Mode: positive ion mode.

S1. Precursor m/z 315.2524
**top** 269.247 [C17H33O2+ (CH2O2 lost)]
**mid** 81.070 [C6H9+] 95.086 [C7H11+] 109.101 [C8H13+] 121.101 [C9H13+] 123.117 [C9H15+] 135.117 [C10H15+] 141.127 [C9H17O+] 251.237 [C17H31O+ (CH2O2 + H2O lost)]
**low** 83.086 [C6H11+] 93.070 [C7H9+] 97.065 97.101 [C7H13+] 107.085 111.080 111.117 149.132 233.226 [C17H29+ (CH6O4 lost)]
Call: C18H35O4+; most likely C18H34O4 as [M+H]+. No structure assigned. Confidence 0.90. Observed at 312 s.

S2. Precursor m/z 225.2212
**top** 85.101 [C6H13+] 95.086 [C7H11+] 109.101 [C8H13+] 113.096 [C7H13O+]
**high** 81.070 [C6H9+] 97.101 [C7H13+] 123.117 [C9H15+] 127.112 [C8H15O+ (C7H14 lost)] 225.221 [precursor]
**mid** 83.086 [C6H11+] 111.117 [C8H15+] 137.132 [C10H17+ (C5H12O lost)] 141.127 [C9H17O+ (C6H12 lost)] 189.164 207.174 207.211 [C15H27+ (H2O lost)]
**low** 85.065 86.096 119.086 121.101 133.101 147.117 151.147 [C11H19+ (C4H10O lost)] 156.975 165.164 197.129
Call: Ion formula C15H29O+; adduct and structure open. Confidence 0.99. Observed at 314 s.

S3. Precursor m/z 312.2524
**top** 294.242 [C18H32NO2+ (H2O lost)]
**high** 142.159 [C9H20N+]
**mid** 81.070 [C6H9+] 83.086 [C6H11+] 93.070 [C7H9+] 95.086 [C7H11+] 97.101 [C7H13+] 109.101 [C8H13+] 119.086 [C9H11+] 124.112 [C8H14N+] 140.144 [C9H18N+] 277.216 [C18H29O2+ (H2O + NH3 lost)] 312.254 [precursor]
**low** 79.054 [C6H7+] 91.054 [C7H7+] 107.086 [C8H11+] 121.101 125.096 135.117 136.112 137.096 152.143 170.118 [C9H16NO2+] 182.117
Call: Ion formula C18H34NO3+; adduct and structure open. Confidence 0.99. Observed at 320 s.

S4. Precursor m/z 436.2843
**top** 436.285 [precursor]
**mid** 146.060 [C9H8NO+] 286.180 [C18H24NO2+] 394.238 [C25H32NO3+ (C3H6 lost)]
**low** 83.086 [C6H11+] 119.085 [C9H11+] 132.045 [C8H6NO+] 134.060 [C8H8NO+] 140.068 149.096 159.068 175.063 230.191 [C16H24N+] 258.185 [C17H24NO+] 395.184
Call: Ion formula C28H38NO3+; adduct and structure open. Confidence 0.99. Observed at 322 s.

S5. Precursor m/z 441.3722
**top** 81.070 [C6H9+] 95.085 [C7H11+] 107.085 [C8H11+] 109.101 [C8H13+] 121.101 [C9H13+] 135.117 [C10H15+] 149.132 [C11H17+]
**high** 93.070 [C7H9+] 105.070 [C8H9+] 119.086 [C9H11+] 123.117 [C9H15+] 127.112 [C8H15O+] 133.101 [C10H13+] 145.101 [C11H13+] 147.117 [C11H15+] 159.117 [C12H15+] 161.132 [C12H17+] 173.132 [C13H17+] 175.148 [C13H19+] 187.148 [C14H19+] 189.164 [C14H21+] 201.164 [C15H21+] 203.180 [C15H23+] 215.179 [C16H23+] 423.362 [C30H47O+ (H2O lost)] 441.374 [precursor]
**mid** 177.164 [C13H21+] 283.241 [C21H31+]
Call: Ion formula C30H49O2+; adduct and structure open. Confidence 1.00. Observed at 323 s.

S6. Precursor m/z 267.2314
**top** 81.070 [C6H9+] 83.086 [C6H11+] 95.086 [C7H11+] 109.101 [C8H13+] 127.112 [C8H15O+]
**high** 79.054 [C6H7+] 97.101 [C7H13+] 107.085 [C8H11+] 119.085 [C9H11+] 123.117 [C9H15+] 133.101 [C10H13+] 231.211 [C17H27+ (2 H2O lost)]
**mid** 85.065 [C5H9O+] 91.054 [C7H7+] 93.070 [C7H9+] 97.065 [C6H9O+] 105.070 [C8H9+] 111.117 [C8H15+] 121.101 [C9H13+] 135.117 [C10H15+] 137.132 [C10H17+] 147.117 149.132 [C11H17+] 151.112 [C10H15O+] 161.132 175.148 249.221 [C17H29O+ (H2O lost)] 267.232 [precursor]
Call: Ion formula C17H31O2+; adduct and structure open. Confidence 0.99. Observed at 330 s.

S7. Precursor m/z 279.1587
**top** 81.070 [C6H9+] 93.070 [C7H9+] 95.085 [C7H11+] 121.101 [C9H13+] 139.112 [C9H15O+] 149.023 [C8H5O3+]
**high** 79.054 [C6H7+] 107.085 [C8H11+] 109.101 [C8H13+] 123.117 [C9H15+] 135.117 [C10H15+] 261.221
**mid** 83.049 [C5H7O+] 83.086 [C6H11+] 97.065 [C6H9O+] 97.101 [C7H13+] 119.085 [C9H11+] 131.085 [C10H11+] 133.101 [C10H13+] 137.132 [C10H17+] 145.101 [C11H13+] 147.117 [C11H15+] 149.096 [C10H13O+] 149.132 [C11H17+] 163.112 [C11H15O+] 167.143 [C11H19O+] 243.210 251.237
Call: C16H23O4+; most likely C16H22O4 as [M+H]+. No structure assigned. Confidence 0.94. Observed at 331 s.

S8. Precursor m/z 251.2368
**top** 139.112 [C9H15O+] 251.237 [precursor]
**high** 81.070 [C6H9+] 93.070 [C7H9+] 95.086 [C7H11+] 121.101 [C9H13+]
**mid** 79.054 [C6H7+] 83.049 [C5H7O+] 83.086 [C6H11+] 97.065 [C6H9O+] 97.101 [C7H13+] 107.086 [C8H11+] 109.101 [C8H13+] 111.117 [C8H15+] 123.117 [C9H15+] 135.117 [C10H15+] 149.133 [C11H17+] 167.143 [C11H19O+ (C6H12 lost)] 233.226 [C17H29+ (H2O lost)]
**low** 85.101 111.080 125.096 133.065 137.133 [C10H17+] 151.148 [C11H19+] 153.127 [C10H17O+ (C7H14 lost)] 163.148 [C12H19+ (C5H12O lost)] 177.164
Call: Ion formula C17H31O+; adduct and structure open. Confidence 0.99. Observed at 331 s.

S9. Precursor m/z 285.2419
**top** 81.070 [C6H9+] 83.086 [C6H11+] 95.086 [C7H11+] 97.101 [C7H13+] 109.101 [C8H13+] 127.112 231.211 [C17H27+ (3 H2O lost)] 285.242 [precursor]
**high** 107.086 [C8H11+] 111.117 [C8H15+] 123.117 [C9H15+] 133.101 [C10H13+] 141.127 147.117 [C11H15+] 161.132 239.237 249.221 [C17H29O+ (2 H2O lost)]
**mid** 79.054 [C6H7+] 93.070 [C7H9+] 119.086 [C9H11+] 121.101 [C9H13+] 135.117 [C10H15+] 137.132 [C10H17+] 149.133 [C11H17+] 165.164 175.148 221.226 267.232 [C17H31O2+ (H2O lost)]
Call: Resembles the [M+H]+ spectrum of 16-hydroxypalmitic acid (O=C(O)CCCCCCCCCCCCCCCO, m/z 273.2424); the precursor differs by +C. Formula C17H32O3, [M+H]+. Treat the relationship as a lead only. Observed at 332 s.

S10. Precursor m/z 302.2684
**top** 285.242 [C17H33O3+ (NH3 lost)]
**high** 81.070 [C6H9+] 83.086 [C6H11+] 95.086 [C7H11+] 97.101 [C7H13+] 109.101 [C8H13+] 141.127 [C9H17O+] 231.211 [C17H27+ (H9NO3 lost)] 249.221 [C17H29O+ (2 H2O + NH3 lost)] 267.232 [C17H31O2+ (H2O + NH3 lost)]
**mid** 107.086 [C8H11+] 111.117 [C8H15+] 119.086 [C9H11+] 121.101 [C9H13+] 123.117 [C9H15+] 125.133 [C9H17+] 127.112 [C8H15O+] 133.101 [C10H13+] 135.117 [C10H15+] 137.132 [C10H17+] 147.117 [C11H15+] 149.132 [C11H17+] 151.148 [C11H19+] 161.132 [C12H17+] 175.148 179.143 221.226 [C16H29+ (CH7NO3 lost)] 239.237 [C16H31O+ (CH5NO2 lost)]
Call: Ion formula C17H36NO3+; adduct and structure open. Confidence 0.99. Observed at 332 s.

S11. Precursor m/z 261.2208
**top** 261.221 [precursor]
**high** 243.211 [C18H27+ (H2O lost)]
**mid** 79.054 [C6H7+] 81.070 [C6H9+] 91.054 [C7H7+] 93.070 [C7H9+] 95.086 [C7H11+] 105.070 [C8H9+] 107.086 [C8H11+] 109.101 [C8H13+] 119.086 [C9H11+] 121.101 [C9H13+] 131.086 [C10H11+] 133.101 [C10H13+] 135.117 [C10H15+] 139.112 [C9H15O+] 145.101 [C11H13+] 147.117 [C11H15+] 149.133 [C11H17+] 159.117 [C12H15+] 161.133 [C12H17+] 163.148 [C12H19+ (C6H10O lost)] 173.133 [C13H17+ (C5H12O lost)] 187.148 [C14H19+ (C4H10O lost)] 246.141
**low** 83.086 [C6H11+] 117.070 [C9H9+] 149.096 [C10H13O+]
Call: Ion formula C18H29O+; adduct and structure open. Confidence 1.00. Observed at 333 s.

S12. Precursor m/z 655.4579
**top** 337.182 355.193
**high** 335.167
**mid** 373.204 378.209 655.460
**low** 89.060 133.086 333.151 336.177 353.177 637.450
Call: No annotation. Observed at 339 s.

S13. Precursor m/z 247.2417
**top** 247.242 [precursor]
**high** 81.070 [C6H9+] 93.070 [C7H9+] 95.086 [C7H11+] 107.086 [C8H11+] 121.101 [C9H13+] 124.087 133.065 135.117 [C10H15+] 149.133 [C11H17+ (C7H14 lost)]
**mid** 79.054 [C6H7+] 83.086 [C6H11+] 97.065 109.101 [C8H13+] 123.117 [C9H15+] 135.080 137.132 [C10H17+] 163.148 [C12H19+ (C6H12 lost)] 177.164 [C13H21+ (C5H10 lost)] 191.180 [C14H23+ (C4H8 lost)]
**low** 91.054 [C7H7+] 97.101 [C7H13+] 111.117 [C8H15+] 119.086 [C9H11+] 151.148 [C11H19+ (C7H12 lost)] 165.164 [C12H21+ (C6H10 lost)] 205.196 [C15H25+ (C3H6 lost)] 229.196
Call: Ion formula C18H31+; adduct and structure open. Confidence 1.00. Observed at 340 s.

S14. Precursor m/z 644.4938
**top** 89.060 [C4H9O2+] 133.086 [C6H13O3+]
**mid** 85.101 [C6H13+] 87.044 [C4H7O2+] 117.091 [C6H13O2+] 177.112 [C8H17O4+] 257.247 [C16H33O2+] 343.222 344.226 627.468 [C32H67O11+ (NH3 lost)]
**low** 97.101 [C7H13+] 99.117 [C7H15+] 107.070 [C4H11O3+] 111.117 [C8H15+] 131.070 [C6H11O3+] 169.195 [C12H25+] 221.138 [C10H21O5+] 283.176 [C12H27O7+] 301.274 [C18H37O3+] 345.231 447.346 459.279 [C20H43O11+]
Call: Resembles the [M+NH4]+ spectrum of Polidocanol (CCCCCCCCCCCCOCCOCCOCCOCCOCCOCCOCCOCCOCCO, m/z 600.4681); the precursor differs by +C2H4O. Ion C32H70NO11+, neutral C32H66O11. The scaffold is a hypothesis. Observed at 343 s.

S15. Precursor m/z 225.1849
**top** 81.070 [C6H9+] 95.086 [C7H11+] 109.101 [C8H13+]
**high** 83.086 [C6H11+] 123.117 [C9H15+]
**mid** 79.054 [C6H7+] 81.034 85.101 [C6H13+] 93.070 [C7H9+] 95.049 97.101 [C7H13+] 99.044 107.086 [C8H11+] 109.065 [C7H9O+] 119.086 [C9H11+] 123.080 [C8H11O+] 133.101 137.096 [C9H13O+ (C5H12O lost)] 137.132 [C10H17+ (C4H8O2 lost)] 179.179 189.164 [C14H21+ (2 H2O lost)] 225.184 [precursor]
**low** 83.049 [C5H7O+] 91.054 [C7H7+] 97.065 [C6H9O+] 105.070 [C8H9+] 147.117 [C11H15+ (C3H10O2 lost)] 207.174 [C14H23O+ (H2O lost)]
Call: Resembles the [M+H]+ spectrum of FA 20:2 (m/z 309.2788); the precursor differs by -C6H12. So [M+H]+ of C14H24O2. Probably C6H12 fewer (shorter chain); the site is not known. The scaffold is a hypothesis. Observed at 345 s.

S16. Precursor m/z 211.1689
**top** 95.086 [C7H11+] 175.148 [C13H19+ (2 H2O lost)] 193.159 [C13H21O+ (H2O lost)]
**high** 81.070 [C6H9+] 83.086 [C6H11+] 97.101 [C7H13+] 109.101 [C8H13+] 119.086 133.101 [C10H13+ (C3H10O2 lost)] 149.132 [C11H17+ (C2H6O2 lost)] 151.148 [C11H19+ (C2H4O2 lost)]
**mid** 83.049 [C5H7O+] 91.054 [C7H7+] 93.070 [C7H9+] 97.065 [C6H9O+] 105.070 [C8H9+] 107.086 [C8H11+] 111.080 [C7H11O+] 111.117 [C8H15+] 121.101 [C9H13+ (C4H10O2 lost)] 123.080 [C8H11O+ (C5H12O lost)] 135.117 [C10H15+ (C3H8O2 lost)] 137.096 [C9H13O+ (C4H10O lost)] 147.117 [C11H15+ (C2H8O2 lost)]
**low** 79.054 [C6H7+] 85.065 [C5H9O+] 109.065 [C7H9O+] 123.117 [C9H15+ (C4H8O2 lost)]
Call: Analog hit: 3-hydroxylauric acid | CCCCCCCCCC(O)CC(=O)O | [M+H-H2O]+ | delta +12.0000 | +C. That gives C13H23O2+. The scaffold is a hypothesis. Observed at 347 s.

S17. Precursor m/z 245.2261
**top** 245.226 [precursor]
**high** 91.054 [C7H7+] 119.086 [C9H11+] 133.101 [C10H13+] 147.117 [C11H15+ (C7H14 lost)] 161.133 [C12H17+ (C6H12 lost)]
**mid** 79.054 [C6H7+] 81.070 [C6H9+] 93.070 [C7H9+] 95.086 [C7H11+] 105.070 [C8H9+] 107.086 [C8H11+] 109.101 [C8H13+] 121.101 [C9H13+] 123.117 [C9H15+] 135.117 [C10H15+] 149.133 [C11H17+ (C7H12 lost)] 163.148 [C12H19+ (C6H10 lost)] 175.148 [C13H19+ (C5H10 lost)] 189.164 [C14H21+ (C4H8 lost)]
**low** 83.086 [C6H11+] 85.101 97.101 137.132 [C10H17+] 151.148 [C11H19+ (C7H10 lost)] 177.164 [C13H21+ (C5H8 lost)] 203.179 [C15H23+ (C3H6 lost)] 217.195 [C16H25+ (C2H4 lost)]
Call: Ion formula C18H29+; adduct and structure open. Confidence 1.00. Observed at 348 s.

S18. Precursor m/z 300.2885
**top** 81.070 [C6H9+] 83.086 [C6H11+] 95.085 [C7H11+] 97.101 [C7H13+] 141.127 [C9H17O+] 142.131 246.230 283.263 [C18H35O2+ (NH3 lost)] 300.290 [precursor]
**high** 82.073 84.089 96.089 98.104 107.085 [C8H11+] 109.101 [C8H13+] 110.104 111.117 [C8H15+] 112.120 123.117 [C9H15+] 124.120 134.104 254.256 264.240
**mid** 85.101 [C6H13+] 108.089 133.101 [C10H13+] 282.251 282.280 [C18H36NO+ (H2O lost)]
Call: Ion formula C18H38NO2+; adduct and structure open. Confidence 1.00. Observed at 354 s.

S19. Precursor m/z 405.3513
**top** 405.352 [precursor]
**high** 81.070 [C6H9+] 95.086 [C7H11+] 107.086 [C8H11+] 109.101 [C8H13+] 121.101 [C9H13+]
**mid** 93.070 [C7H9+] 105.070 [C8H9+] 119.086 [C9H11+] 123.117 [C9H15+] 133.101 [C10H13+] 135.117 [C10H15+] 145.101 [C11H13+] 147.117 [C11H15+] 149.132 [C11H17+] 159.117 [C12H15+] 161.132 [C12H17+] 171.117 [C13H15+] 173.133 [C13H17+] 175.148 [C13H19+] 185.133 [C14H17+] 187.148 [C14H19+] 189.164 [C14H21+] 199.148 [C15H19+] 201.164 [C15H21+] 213.164 [C16H21+] 215.180 [C16H23+] 227.180 [C17H23+]
Call: Ion formula C30H45+; adduct and structure open. Confidence 0.98. Observed at 360 s.
Candidates for C30H48O2 [M+H-2H2O]+, with the chance of each: Ganodermadiol, CC(=CCCC(C)C1CCC2(C)C3=CCC4C(C)(CCC(O)C4(C)C)C3=CCC12C)CO 0.11; none of these 0.89

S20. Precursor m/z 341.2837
**top** 95.086 [C7H11+] 323.273 [C24H35+ (H2O lost)] 341.283 [precursor]
**high** 81.070 [C6H9+] 93.070 [C7H9+] 105.070 [C8H9+] 107.086 [C8H11+] 109.101 [C8H13+] 119.085 [C9H11+] 121.101 [C9H13+] 123.117 [C9H15+] 133.101 [C10H13+] 135.117 [C10H15+] 145.101 [C11H13+] 147.117 [C11H15+] 149.133 [C11H17+] 159.117 [C12H15+] 161.132 [C12H17+] 173.132 [C13H17+] 175.148 [C13H19+] 187.148 [C14H19+] 201.164 [C15H21+] 257.226 [C19H29+ (C5H8O lost)] 283.242 [C21H31+ (C3H6O lost)]
**mid** 111.080 [C7H11O+] 189.164 [C14H21+] 191.179 [C14H23+] 215.179 [C16H23+]
Call: Ion formula C24H37O+; adduct and structure open. Confidence 0.99. Observed at 366 s.

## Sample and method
Sample origin: Homo sapiens
Acquired on: Q Exactive
Study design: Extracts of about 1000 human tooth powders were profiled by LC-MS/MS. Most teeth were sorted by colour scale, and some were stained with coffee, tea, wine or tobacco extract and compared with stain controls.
Clinical group: no disease reported
Method: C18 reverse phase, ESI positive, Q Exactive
Extract: methanol-water (1:1)
Material: tooth powder
Dataset: phase2 1000 teeth
Keywords: Teeth, Stains
